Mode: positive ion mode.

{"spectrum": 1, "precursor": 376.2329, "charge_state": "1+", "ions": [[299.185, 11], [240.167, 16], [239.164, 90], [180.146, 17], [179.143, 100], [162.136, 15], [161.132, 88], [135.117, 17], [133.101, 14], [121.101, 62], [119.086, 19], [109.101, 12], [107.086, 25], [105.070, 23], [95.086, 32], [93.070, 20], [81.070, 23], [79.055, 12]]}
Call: Likely formula C18H30O7 ([M+NH4]+, ion C18H34NO7+). tR 4.5 min.
Peaks: 79.055 = C6H7+ | 81.070 = C6H9+ | 93.070 = C7H9+ | 95.086 = C7H11+ | 105.070 = C8H9+ | 107.086 = C8H11+ | 109.101 = C8H13+ | 119.086 = C9H11+ | 121.101 = C9H13+ | 135.117 = C10H15+ | 161.132 = C12H17+ | 179.143 = C12H19O+ | 239.164 = C14H23O3+ | 299.185 = C16H27O5+ (loss of C2H7NO2)

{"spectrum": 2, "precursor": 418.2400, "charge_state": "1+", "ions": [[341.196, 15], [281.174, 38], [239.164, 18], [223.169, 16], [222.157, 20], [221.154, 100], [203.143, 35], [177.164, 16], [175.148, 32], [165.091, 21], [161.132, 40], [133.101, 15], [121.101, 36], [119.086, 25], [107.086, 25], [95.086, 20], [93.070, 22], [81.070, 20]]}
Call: Likely formula C20H32O8 ([M+NH4]+, ion C20H36NO8+). tR 4.5 min.
Peaks: 81.070 = C6H9+ | 93.070 = C7H9+ | 95.086 = C7H11+ | 107.086 = C8H11+ | 119.086 = C9H11+ | 121.101 = C9H13+ | 161.132 = C12H17+ | 165.091 = C10H13O2+ | 175.148 = C13H19+ | 177.164 = C13H21+ | 203.143 = C14H19O+ | 221.154 = C14H21O2+ | 223.169 = C14H23O2+ | 239.164 = C14H23O3+ | 281.174 = C16H25O4+ | 341.196 = C18H29O6+ (loss of C2H7NO2)

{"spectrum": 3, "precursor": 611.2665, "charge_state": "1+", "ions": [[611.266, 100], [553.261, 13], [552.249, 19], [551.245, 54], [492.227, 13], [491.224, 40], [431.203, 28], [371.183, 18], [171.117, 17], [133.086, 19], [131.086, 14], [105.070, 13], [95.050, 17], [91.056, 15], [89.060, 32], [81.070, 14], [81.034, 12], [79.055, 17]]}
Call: Likely formula C28H44O13 ([M+Na]+, ion C28H44NaO13+). This ion alone may not settle the call. tR 4.5 min.
Peaks: 79.055 = C6H7+ | 81.034 = C5H5O+ | 81.070 = C6H9+ | 89.060 = C4H9O2+ | 91.056 = C7H7+ | 95.050 = C6H7O+ | 105.070 = C8H9+ | 131.086 = C10H11+ | 171.117 = C13H15+ | 371.183 = C20H28NaO5+ | 431.203 = C22H32NaO7+ | 491.224 = C24H36NaO9+ | 551.245 = C26H40NaO11+ (loss of C2H4O2) | 553.261 = C26H42NaO11+ (loss of C2H2O2) | 611.266 = C28H44NaO13+ precursor

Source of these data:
Sample origin: Homo sapiens
MS platform: Q Exactive
Preparation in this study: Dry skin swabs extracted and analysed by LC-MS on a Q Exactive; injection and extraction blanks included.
Clinical group: post rupture
Material: skin swab, left hip (dry swab)
Time: 6 days since placement
Dataset: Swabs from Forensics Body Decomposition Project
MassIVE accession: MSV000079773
